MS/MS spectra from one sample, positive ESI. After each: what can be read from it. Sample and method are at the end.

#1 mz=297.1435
70.0654 [21] <C4H8N+>
72.0810 [12] <C4H10N+>
84.0445 [6] <C4H6NO+>
84.0808 [19] <C5H10N+>
86.0964 [53] <C5H12N+>
92.0494 [7] <C6H6N+>
94.0650 [12] <C6H8N+>
100.0756 [8] <C5H10NO+>
110.0713 [7]
116.0706 [7] <C5H10NO2+>
120.0443 [88] <C7H6NO+>
120.0806 [36] <C8H10N+>
122.0599 [40] <C7H8NO+>
129.1021 [11] <C6H13N2O+>
132.1019 [11] <C6H14NO2+>
136.0757 [6] <C8H10NO+>
138.0546 [8] <C7H8NO2+>
140.0704 [8] <C7H10NO2+>
149.0707 [12] <C8H9N2O+>
166.0496 [30] <C8H8NO3+>
168.0655 [15] <C8H10NO3+>
184.0591 [6]
205.1335 [27] <C12H17N2O+ (loss of C2H4O4)>
210.1118 [7] <C11H16NO3+ (loss of C3H5NO2)>
223.1439 [14] <C12H19N2O2+ (loss of C2H2O3)>
251.1386 [55] <C13H19N2O3+ (loss of CH2O2)>
253.1542 [12] <C13H21N2O3+ (loss of CO2)>
297.1438 [100] <C14H21N2O5+ precursor>
What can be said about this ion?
Ion C14H21N2O5+, likely [M+H]+ of C14H20N2O5; structure open. Likely class: Carboxylic acids and derivatives. RT = 102 s

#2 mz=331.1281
70.0654 [17] <C4H8N+>
72.0810 [49] <C4H10N+>
74.0602 [8] <C3H8NO+>
84.0445 [8] <C4H6NO+>
84.0808 [12] <C5H10N+>
86.0964 [100] <C5H12N+>
94.0651 [10] <C6H8N+>
110.0712 [9]
120.0443 [42] <C7H6NO+>
120.0807 [31] <C8H10N+>
122.0599 [37] <C7H8NO+>
129.1021 [9] <C6H13N2O+>
131.0490 [8] <C9H7O+>
166.0498 [24] <C8H8NO3+>
173.1283 [9]
185.1290 [8]
185.1647 [40]
186.1681 [10]
198.0912 [18] <C13H12NO+>
212.1067 [13] <C14H14NO+>
213.1594 [11]
239.1176 [19] <C15H15N2O+ (loss of C2H4O4)>
244.0965 [16] <C14H14NO3+ (loss of C3H5NO2)>
257.1281 [33] <C15H17N2O2+ (loss of C2H2O3)>
285.1227 [62] <C16H17N2O3+ (loss of CH2O2)>
287.1384 [8] <C16H19N2O3+ (loss of CO2)>
303.1331 [10] <C16H19N2O4+ (loss of CO)>
331.1284 [85] <C17H19N2O5+ precursor>
Annotation?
Best ion formula, uncertain: C17H19N2O5+. RT = 103 s

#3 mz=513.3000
70.0654 [50] <C4H8N+>
72.0810 [26] <C4H10N+>
74.0604 [5] <C3H8NO+>
84.0444 [7] <C4H6NO+>
84.0808 [12] <C5H10N+>
86.0964 [100] <C5H12N+>
87.0553 [7] <C3H7N2O+>
102.0550 [5] <C4H8NO2+>
110.0712 [9] <C5H8N3+>
116.0705 [48] <C5H10NO2+>
120.0807 [11] <C8H10N+>
129.1021 [11] <C6H13N2O+>
136.0757 [9] <C8H10NO+>
143.1179 [5] <C7H15N2O+>
156.0766 [5] <C6H10N3O2+>
171.1133 [6] <C8H15N2O2+>
172.0710 [6] <C6H10N3O3+>
183.1499 [7] <C10H19N2O+>
196.0604 [10] <C9H10NO4+>
199.1804 [36] <C11H23N2O+>
213.0869 [5] <C9H13N2O4+>
215.1390 [6] <C10H19N2O3+>
227.1753 [23] <C12H23N2O2+>
284.1974 [5] <C14H26N3O3+>
285.1550 [8] <C12H21N4O4+>
287.1345 [5] <C11H19N4O5+>
353.2184 [5] <C17H29N4O4+>
398.2394 [15] <C18H32N5O5+>
What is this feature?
Ion C23H41N6O7+, likely [M+H]+ of C23H40N6O7; structure open. Likely class: Polypeptides. RT = 103 s

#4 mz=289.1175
70.0654 [11] <C4H8N+>
72.0810 [11] <C4H10N+>
84.0445 [6] <C4H6NO+>
84.0809 [10] <C5H10N+>
86.0965 [30] <C5H12N+>
110.0713 [5]
116.0707 [4] <C5H10NO2+>
120.0808 [10] <C8H10N+>
129.1021 [8]
130.0499 [27] <C5H8NO3+>
132.1018 [8]
166.0650 [6] <C12H8N+>
168.0808 [12] <C12H10N+>
170.0598 [7] <C11H8NO+>
174.0913 [56] <C11H12NO+>
183.0917 [21] <C12H11N2+>
185.1073 [7] <C12H13N2+>
193.0759 [14] <C13H9N2+ (loss of C2H8O4)>
202.0862 [81] <C12H12NO2+ (loss of C3H5NO2)>
203.0900 [6]
211.0866 [58] <C13H11N2O+ (loss of C2H6O3)>
212.0902 [4]
225.1031 [7] <C14H13N2O+ (loss of CH2O2 + H2O)>
228.1022 [14] <C14H14NO2+ (loss of CH3NO2)>
243.1127 [14] <C14H15N2O2+ (loss of CH2O2)>
244.0964 [19] <C14H14NO3+ (loss of CH3NO)>
257.0919 [36] <C14H13N2O3+ (loss of CH4O)>
289.1180 [100] <C15H17N2O4+ precursor>
What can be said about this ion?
Ion C15H17N2O4+, likely [M+H]+ of C15H16N2O4; structure open. RT = 109 s

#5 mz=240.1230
73.0286 [1]
80.0496 [1]
81.0700 [1]
89.0596 [5] <C4H9O2+>
105.0697 [1]
106.0650 [2]
120.0443 [4] <C7H6NO+>
120.0807 [1]
123.0803 [3] <C8H11O+>
131.0855 [2]
133.0859 [2] <C6H13O3+>
134.0599 [3] <C8H8NO+>
138.0549 [6] <C7H8NO2+>
148.1121 [3] <C10H14N+ (loss of C2H4O4)>
149.0963 [1]
151.0753 [6] <C9H11O2+ (loss of C3H7NO2)>
152.0705 [27] <C8H10NO2+ (loss of C4H8O2)>
166.1226 [2] <C10H16NO+ (loss of C2H2O3)>
176.1069 [8] <C11H14NO+ (loss of CH2O2 + H2O)>
184.0604 [11] <C8H10NO4+ (loss of C4H8)>
194.1175 [52] <C11H16NO2+ (loss of CH2O2)>
195.1214 [4]
197.0682 [1]
198.0759 [7] <C9H12NO4+ (loss of C3H6)>
222.1125 [3] <C12H16NO3+ (loss of H2O)>
240.1229 [100] <C12H18NO4+ precursor>
Best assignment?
Ion C12H18NO4+, likely [M+H]+ of C12H17NO4; structure open. RT = 109 s.
Structure candidates for C12H17NO4 [M+H]+, most likely first: 14% CC1=C(C(=O)O)C(C(C)C)C(C(=O)O)=C(C)N1; 10% CCCC1C(C(=O)O)=C(C)NC(C)=C1C(=O)O; 76% something else

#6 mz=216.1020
70.0654 [3]
111.0440 [4]
115.0540 [3]
123.0441 [2]
127.0389 [2]
128.0620 [3]
129.0698 [12] <C10H9+ (loss of C3H5NO2)>
130.0650 [4] <C9H8N+ (loss of C4H6O2)>
142.0651 [7] <C10H8N+ (loss of C3H6O2)>
143.0855 [60] <C11H11+ (loss of C2H3NO2)>
144.0804 [3]
144.0893 [3]
153.0699 [8] <C12H9+ (loss of CH5NO2)>
169.0879 [2]
170.0964 [94] <C12H12N+ (loss of CH2O2)>
171.0997 [6]
188.1068 [9] <C12H14NO+ (loss of CO)>
197.1173 [2]
198.0946 [4]
216.1021 [100] <C13H14NO2+ precursor>
Best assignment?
The ion is C13H14NO2+. RT = 110 s

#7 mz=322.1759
55.0547 [3]
60.0448 [6] <C2H6NO+>
69.0701 [3]
70.0654 [19] <C4H8N+>
72.0810 [41] <C4H10N+>
74.0603 [3]
84.0447 [6] <C4H6NO+>
84.0809 [19] <C5H10N+>
86.0965 [44] <C5H12N+>
87.0998 [3]
88.0394 [3]
106.0497 [6] <C3H8NO3+>
110.0714 [7] <C5H8N3+>
116.0705 [8] <C5H10NO2+>
120.0807 [65] <C8H10N+>
121.0844 [4]
124.0757 [33] <C7H10NO+>
128.0708 [5] <C6H10NO2+>
129.1022 [100] <C6H13N2O+>
130.1058 [3]
136.0756 [5] <C8H10NO+>
140.0706 [9] <C7H10NO2+>
143.1178 [3]
154.0861 [3]
156.0767 [4]
157.0972 [18] <C7H13N2O2+>
166.0863 [38] <C9H12NO2+>
322.1717 [3]
Best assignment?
Ion C16H24N3O4+, likely [M+H]+ of C16H23N3O4; structure open. RT = 113 s

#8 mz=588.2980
70.0654 [39] <C4H8N+>
72.0810 [35] <C4H10N+>
84.0445 [14] <C4H6NO+>
84.0808 [12] <C5H10N+>
86.0964 [100] <C5H12N+>
87.0554 [7] <C3H7N2O+>
88.0392 [8] <C3H6NO2+>
101.0708 [8] <C4H9N2O+>
102.0551 [12] <C4H8NO2+>
110.0712 [9] <C5H8N3+>
116.0707 [6] <C5H10NO2+>
120.0807 [13] <C8H10N+>
129.1021 [14] <C6H13N2O+>
136.0757 [19] <C8H10NO+>
155.1175 [8] <C8H15N2O+>
166.0866 [6] <C9H12NO2+>
183.1127 [10] <C9H15N2O2+>
185.1649 [6] <C10H21N2O+>
187.1083 [6] <C8H15N2O3+>
187.1439 [7] <C9H19N2O2+>
200.1392 [26] <C9H18N3O2+>
201.1239 [12] <C9H17N2O3+>
211.1080 [8] <C10H15N2O3+>
215.1390 [14] <C10H19N2O3+>
228.1340 [18] <C10H18N3O3+>
229.1167 [9]
230.0773 [6]
243.1339 [14]
Which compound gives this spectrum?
Ion C24H42N7O10+, likely [M+H]+ of C24H41N7O10; structure open. RT = 114 s

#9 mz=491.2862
70.0654 [41] <C4H8N+>
72.0810 [32] <C4H10N+>
74.0602 [3]
84.0444 [6] <C4H6NO+>
84.0808 [7] <C5H10N+>
86.0965 [86] <C5H12N+>
89.0598 [7]
102.0549 [4]
103.0390 [5] <C4H7O3+>
110.0712 [5] <C5H8N3+>
116.0706 [73] <C5H10NO2+>
120.0808 [19] <C8H10N+>
129.1022 [6] <C6H13N2O+>
133.0858 [4]
136.0757 [100] <C8H10NO+>
137.0794 [3]
185.1648 [55] <C10H21N2O+>
201.1235 [6] <C9H17N2O3+>
213.1597 [59] <C11H21N2O2+>
214.1635 [3]
215.1391 [7] <C10H19N2O3+>
229.1185 [5] <C10H17N2O4+>
262.1071 [4]
263.1393 [6] <C14H19N2O3+>
279.1333 [81] <C14H19N2O4+>
280.1367 [7]
331.2012 [6] <C19H27N2O3+>
376.2232 [9] <C20H30N3O4+>
Annotation?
Ion C25H39N4O6+, likely [M+H]+ of C25H38N4O6; structure open. Likely class: Polypeptides. RT = 117 s.
Structure candidates for C25H38N4O6 [M+H]+, most likely first: 8% CC(C)CC(N)C(=O)NC(C(=O)NC(Cc1ccc(O)cc1)C(=O)N1CCCC1C(=O)O)C(C)C (in silico); 3% CCC(C)C(N)C(=O)NC(C(=O)NC(Cc1ccc(O)cc1)C(=O)N1CCCC1C(=O)O)C(C)C (in silico); 89% something else

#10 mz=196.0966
55.0182 [2]
73.0285 [2]
89.0597 [4] <C4H9O2+>
108.0807 [80] <C7H10N+ (loss of C3H4O3)>
109.0840 [2]
136.0755 [11] <C8H10NO+ (loss of C2H4O2)>
137.0838 [2]
150.0913 [4] <C9H12NO+ (loss of CH2O2)>
168.1018 [5] <C9H14NO2+ (loss of CO)>
179.1063 [3]
196.0966 [100] <C10H14NO3+ precursor>
What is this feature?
The ion is C10H14NO3+. RT = 122 s

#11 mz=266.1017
70.0654 [13] <C4H8N+>
72.0810 [9] <C4H10N+>
73.0287 [12] <C3H5O2+>
84.0808 [6] <C5H10N+>
85.0648 [7] <C5H9O+>
86.0964 [14] <C5H12N+>
87.0441 [3]
89.0598 [9] <C4H9O2+>
97.0284 [6] <C5H5O2+>
101.0234 [14] <C4H5O3+>
103.0541 [3]
111.0439 [7] <C6H7O2+>
116.0706 [5] <C5H10NO2+>
120.0807 [100] <C8H10N+>
131.0491 [3]
137.0457 [8]
143.0707 [9] <C7H11O3+>
149.0596 [3]
153.0406 [5]
157.0497 [9] <C7H9O4+>
165.1028 [4]
166.0861 [21] <C9H12NO2+>
171.0652 [25] <C8H11O4+ (loss of C5H5NO)>
202.0861 [33] <C12H12NO2+ (loss of CH2O2 + H2O)>
220.0974 [13] <C12H14NO3+ (loss of CH2O2)>
247.0351 [5]
248.0911 [6] <C13H14NO4+ (loss of H2O)>
266.1025 [6] <C13H16NO5+ precursor>
What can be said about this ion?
Ion C13H16NO5+, likely [M+H]+ of C13H15NO5; structure open. Likely class: Carboxylic acids and derivatives. RT = 124 s.
Structure candidates for C13H15NO5 [M+H]+, most likely first: 48% N-succinyl-phenylalanine, O=C(O)CCC(=O)NC(Cc1ccccc1)C(=O)O; 52% something else

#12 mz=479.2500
70.0654 [18] <C4H8N+>
72.0810 [56] <C4H10N+>
84.0444 [5] <C4H6NO+>
84.0809 [12] <C5H10N+>
86.0964 [63] <C5H12N+>
102.0549 [7] <C4H8NO2+>
108.0806 [6] <C7H10N+>
110.0712 [5] <C5H8N3+>
116.0705 [6] <C5H10NO2+>
120.0807 [100] <C8H10N+>
121.0842 [5]
129.1023 [6] <C6H13N2O+>
136.0756 [9] <C8H10NO+>
166.0861 [5] <C9H12NO2+>
168.1018 [9] <C9H14NO2+>
169.0966 [4] <C8H13N2O2+>
173.0922 [7] <C7H13N2O3+>
187.1076 [8] <C8H15N2O3+>
199.1802 [5] <C11H23N2O+>
201.0866 [7] <C8H13N2O4+>
215.1030 [9] <C9H15N2O4+>
235.1074 [9] <C12H15N2O3+>
237.1232 [6] <C12H17N2O3+>
263.1021 [9] <C13H15N2O4+>
265.1181 [6] <C13H17N2O4+>
265.1542 [18] <C14H21N2O3+>
277.1153 [4]
279.1693 [6] <C15H23N2O3+>
Best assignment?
Ion C23H35N4O7+, likely [M+H]+ of C23H34N4O7; structure open. RT = 126 s

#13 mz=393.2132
70.0654 [22] <C4H8N+>
72.0810 [17] <C4H10N+>
84.0808 [8] <C5H10N+>
86.0964 [87] <C5H12N+>
87.0553 [5] <C3H7N2O+>
110.0712 [8] <C5H8N3+>
116.0705 [19] <C5H10NO2+>
120.0807 [100] <C8H10N+>
129.1021 [7] <C6H13N2O+>
130.0650 [16] <C9H8N+>
132.1018 [8] <C6H14NO2+>
136.0760 [5] <C8H10NO+>
141.1022 [5] <C7H13N2O+>
143.1178 [8] <C7H15N2O+>
146.0965 [13] <C10H12N+>
155.1179 [6] <C8H15N2O+>
164.0702 [6] <C9H10NO2+>
166.0861 [9] <C9H12NO2+>
172.0753 [5] <C11H10NO+>
175.0867 [14] <C10H11N2O+>
183.1132 [5] <C9H15N2O2+>
200.1391 [21] <C9H18N3O2+>
217.0973 [15] <C12H13N2O2+>
223.1082 [5] <C11H15N2O3+>
229.1186 [5] <C10H17N2O4+>
229.1544 [9] <C11H21N2O3+>
234.1235 [48] <C12H16N3O2+>
262.1184 [11] <C13H16N3O3+>
What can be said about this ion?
Ion C19H29N4O5+, likely [M+H]+ of C19H28N4O5; structure open. Likely class: Polypeptides. RT = 126 s

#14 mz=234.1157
70.0655 [2]
75.0265 [100] <C3H7S+>
81.0339 [4]
82.0656 [3]
84.0811 [3]
86.0968 [3]
91.0548 [3]
96.0448 [3]
98.0966 [4]
108.0807 [6] <C7H10N+>
110.0600 [37] <C6H8NO+>
120.0807 [6] <C8H10N+>
124.0760 [3]
126.0917 [4]
128.0704 [34] <C6H10NO2+>
133.0653 [3]
135.0809 [3]
136.0756 [12] <C8H10NO+ (loss of C2H10O2S)>
140.0708 [3]
140.1076 [3]
142.0862 [80] <C7H12NO2+ (loss of C3H8OS)>
154.0863 [8] <C8H12NO2+ (loss of C2H8OS)>
168.1018 [11] <C9H14NO2+ (loss of CH6OS)>
171.0658 [3]
173.0961 [2]
202.0891 [15] <C9H16NO2S+ (loss of CH4O)>
216.1033 [5]
234.1136 [3] <C10H20NO3S+ precursor>
Which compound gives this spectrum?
Ion C10H20NO3S+, likely [M+H]+ of C10H19NO3S; structure open. RT = 127 s

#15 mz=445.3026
70.0653 [19] <C4H8N+>
72.0810 [17] <C4H10N+>
74.0602 [6] <C3H8NO+>
84.0444 [6] <C4H6NO+>
84.0808 [6] <C5H10N+>
86.0964 [100] <C5H12N+>
87.0997 [4]
101.0710 [4] <C4H9N2O+>
102.0548 [5] <C4H8NO2+>
116.0706 [5] <C5H10NO2+>
120.0807 [9] <C8H10N+>
129.1020 [6] <C6H13N2O+>
132.1016 [9] <C6H14NO2+>
157.1334 [24] <C8H17N2O+>
159.0914 [8] <C10H11N2+>
166.0862 [4] <C9H12NO2+>
173.1283 [25] <C8H17N2O2+>
185.1283 [15] <C9H17N2O2+>
185.1643 [5] <C10H21N2O+>
187.1438 [11] <C9H19N2O2+>
197.1281 [9] <C10H17N2O2+>
201.1232 [18] <C9H17N2O3+>
215.1391 [8] <C10H19N2O3+>
231.1702 [4] <C11H23N2O3+>
233.1490 [4]
243.1335 [20] <C11H19N2O4+>
245.0921 [5]
245.1856 [15] <C12H25N2O3+>
Annotation?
Ion C21H41N4O6+, likely [M+H]+ of C21H40N4O6; structure open. RT = 128 s

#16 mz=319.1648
70.0653 [26] <C4H8N+>
72.0810 [25] <C4H10N+>
84.0807 [10] <C5H10N+>
86.0964 [30] <C5H12N+>
110.0710 [7]
118.0862 [10] <C5H12NO2+>
120.0807 [19] <C8H10N+>
124.0757 [8] <C7H10NO+>
126.0914 [8] <C7H12NO+>
136.0617 [16]
136.0756 [11] <C8H10NO+>
148.0615 [7]
148.0755 [9] <C9H10NO+>
152.0705 [15] <C8H10NO2+>
159.0917 [11] <C10H11N2+>
166.0860 [16] <C9H12NO2+>
194.0811 [26] <C10H12NO3+>
196.0965 [23] <C10H14NO3+>
204.1242 [30]
231.1488 [10] <C14H19N2O+ (loss of C3H4O3)>
241.1332 [18] <C15H17N2O+ (loss of C2H6O3)>
259.1440 [13] <C15H19N2O2+ (loss of C2H4O2)>
273.1589 [34] <C16H21N2O2+ (loss of CH2O2)>
287.1375 [10] <C16H19N2O3+ (loss of CH4O)>
300.1161 [13]
301.1181 [10]
301.1540 [33] <C17H21N2O3+ (loss of H2O)>
319.1650 [100] <C17H23N2O4+ precursor>
What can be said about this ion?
Ion C17H23N2O4+, likely [M+H]+ of C17H22N2O4; structure open. RT = 128 s

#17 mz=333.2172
70.0653 [28] <C4H8N+>
72.0810 [25] <C4H10N+>
84.0808 [13] <C5H10N+>
86.0964 [44] <C5H12N+>
91.0540 [11] <C7H7+>
105.0699 [29] <C8H9+>
107.0852 [12] <C8H11+>
120.0806 [32] <C8H10N+>
122.0964 [38] <C8H12N+>
129.1024 [9] <C6H13N2O+>
130.0652 [9] <C9H8N+>
152.0038 [12]
152.1069 [100] <C9H14NO+>
153.0908 [29] <C9H13O2+>
170.0143 [15]
170.1173 [31] <C9H16NO2+>
171.0216 [11]
180.1017 [13] <C10H14NO2+>
194.1173 [42] <C11H16NO2+>
209.1046 [28] <C11H15NO3+•>
210.1119 [18] <C11H16NO3+>
212.1279 [45] <C11H18NO3+>
232.1331 [11] <C14H18NO2+>
245.1173 [8] <C15H17O3+ (loss of C4H12N2)>
256.1682 [13] <C17H22NO+ (loss of C2H7NO2)>
274.1800 [15] <C17H24NO2+ (loss of C2H5NO)>
315.2059 [12] <C19H27N2O2+ (loss of H2O)>
333.2148 [24] <C19H29N2O3+ precursor>
Best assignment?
Best ion formula, uncertain: C19H29N2O3+. RT = 129 s

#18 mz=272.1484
69.0703 [18] <C5H9+>
70.0654 [57] <C4H8N+>
72.0810 [44] <C4H10N+>
79.0544 [8] <C6H7+>
81.0336 [22] <C5H5O+>
84.0807 [33] <C5H10N+>
86.0965 [100] <C5H12N+>
95.0855 [9] <C7H11+>
107.0492 [9] <C7H7O+>
114.0913 [27] <C6H12NO+>
120.0810 [9] <C8H10N+>
121.0656 [12] <C8H9O+>
123.0677 [38] <C7H9NO+•>
124.0758 [39] <C7H10NO+>
126.0915 [8] <C7H12NO+>
132.1019 [17] <C6H14NO2+>
140.0708 [20] <C7H10NO2+>
142.0867 [19] <C7H12NO2+>
148.0754 [16] <C9H10NO+>
152.0702 [23] <C8H10NO2+>
154.0859 [17] <C8H12NO2+>
172.0063 [9]
176.0704 [43] <C10H10NO2+ (loss of C3H12O3)>
180.1384 [17] <C11H18NO+ (loss of C2H4O4)>
208.1335 [19] <C12H18NO2+ (loss of CH2O2 + H2O)>
227.1544 [57]
254.1386 [68] <C13H20NO4+ (loss of H2O)>
254.2110 [20]
What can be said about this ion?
Best ion formula, uncertain: C13H22NO5+. RT = 132 s

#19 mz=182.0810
113.9636 [16]
131.9742 [8]
136.0757 [83] <C8H10NO+ (loss of CH2O2)>
137.0791 [4]
141.9585 [3]
159.9692 [3]
164.0705 [100] <C9H10NO2+ (loss of H2O)>
165.0739 [5]
What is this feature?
The ion is C9H12NO3+. RT = 134 s

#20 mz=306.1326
70.0654 [14] <C4H8N+>
86.0965 [12] <C5H12N+>
91.0542 [22] <C7H7+>
97.0284 [25] <C5H5O2+>
98.0965 [9] <C6H12N+>
117.0697 [20] <C9H9+>
124.0757 [22] <C7H10NO+>
126.0548 [14] <C6H8NO2+>
126.0913 [51] <C7H12NO+>
136.0758 [11] <C8H10NO+>
138.0914 [9] <C8H12NO+>
143.0339 [17] <C6H7O4+>
155.0853 [8] <C12H11+>
157.1012 [15] <C12H13+>
164.0705 [40] <C9H10NO2+>
166.0863 [12] <C9H12NO2+>
170.0962 [30] <C12H12N+>
180.1016 [13] <C10H14NO2+>
182.0811 [11] <C9H12NO3+>
198.1277 [63] <C14H16N+>
207.1015 [9] <C12H15O3+ (loss of C4H5NO2)>
214.1225 [11] <C14H16NO+ (loss of C2H4O4)>
216.1384 [30] <C14H18NO+ (loss of C2H2O4)>
226.1226 [38] <C15H16NO+ (loss of CH4O4)>
242.1184 [10] <C15H16NO2+ (loss of CH2O2 + H2O)>
244.1329 [100] <C15H18NO2+ (loss of CH2O3)>
288.1227 [59] <C16H18NO4+ (loss of H2O)>
306.1325 [89] <C16H20NO5+ precursor>
Which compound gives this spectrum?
The ion is C16H20NO5+. RT = 135 s

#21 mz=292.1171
70.0654 [4]
86.0965 [5] <C5H12N+>
91.0541 [4]
105.0334 [7] <C7H5O+>
122.0599 [9] <C7H8NO+>
124.0752 [2]
129.0698 [4] <C10H9+>
131.0490 [10] <C9H7O+>
137.0455 [3]
140.0706 [5] <C7H10NO2+>
157.1011 [3]
172.1120 [12] <C12H14N+>
185.0959 [3]
199.0990 [5]
200.1068 [94] <C13H14NO+ (loss of C2H4O4)>
201.1099 [5]
202.1225 [8] <C13H16NO+ (loss of C2H2O4)>
213.0911 [2]
218.1173 [7] <C13H16NO2+ (loss of C2H2O3)>
228.1019 [100] <C14H14NO2+ (loss of CH2O2 + H2O)>
229.1053 [7]
230.1174 [47] <C14H16NO2+ (loss of CH2O3)>
231.1215 [3]
246.1120 [19] <C14H16NO3+ (loss of CH2O2)>
269.0330 [5]
274.1068 [28] <C15H16NO4+ (loss of H2O)>
275.1107 [2]
292.1172 [7] <C15H18NO5+ precursor>
What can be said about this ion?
Ion C15H18NO5+, likely [M+H]+ of C15H17NO5; structure open. RT = 136 s

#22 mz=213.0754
55.0182 [8] <C3H3O+>
55.0547 [7] <C4H7+>
70.0654 [6]
71.0495 [6] <C4H7O+>
81.0700 [7] <C6H9+>
83.0855 [10] <C6H11+>
91.0540 [7] <C7H7+>
93.0698 [15] <C7H9+>
95.0854 [7] <C7H11+>
105.0700 [6] <C8H9+>
107.0854 [9] <C8H11+>
111.0440 [21] <C6H7O2+>
121.0647 [7] <C8H9O+ (loss of C2H4O4)>
121.1012 [18]
126.0913 [15]
131.0855 [31]
135.0804 [16] <C9H11O+ (loss of CH2O4)>
137.0595 [19] <C8H9O2+ (loss of C2H4O3)>
139.0388 [15] <C7H7O3+ (loss of C3H6O2)>
149.0598 [15] <C9H9O2+ (loss of CH2O2 + H2O)>
149.0960 [64]
151.0751 [10] <C9H11O2+ (loss of CH2O3)>
167.0708 [7] <C9H11O3+ (loss of CH2O2)>
177.0907 [27]
194.1171 [11]
195.0650 [100] <C10H11O4+ (loss of H2O)>
195.1014 [16]
213.0755 [46] <C10H13O5+ precursor>
Best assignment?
Ion C10H13O5+, likely [M+H]+ of C10H12O5; structure open. RT = 136 s

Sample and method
Source given for the study: environmental samples
Instrument: Q Exactive
Preparation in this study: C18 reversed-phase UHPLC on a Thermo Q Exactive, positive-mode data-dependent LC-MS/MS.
Sample: method: C18 reversed-phase UHPLC, Q Exactive, positive mode
Project: EMP 500 Metabolomics
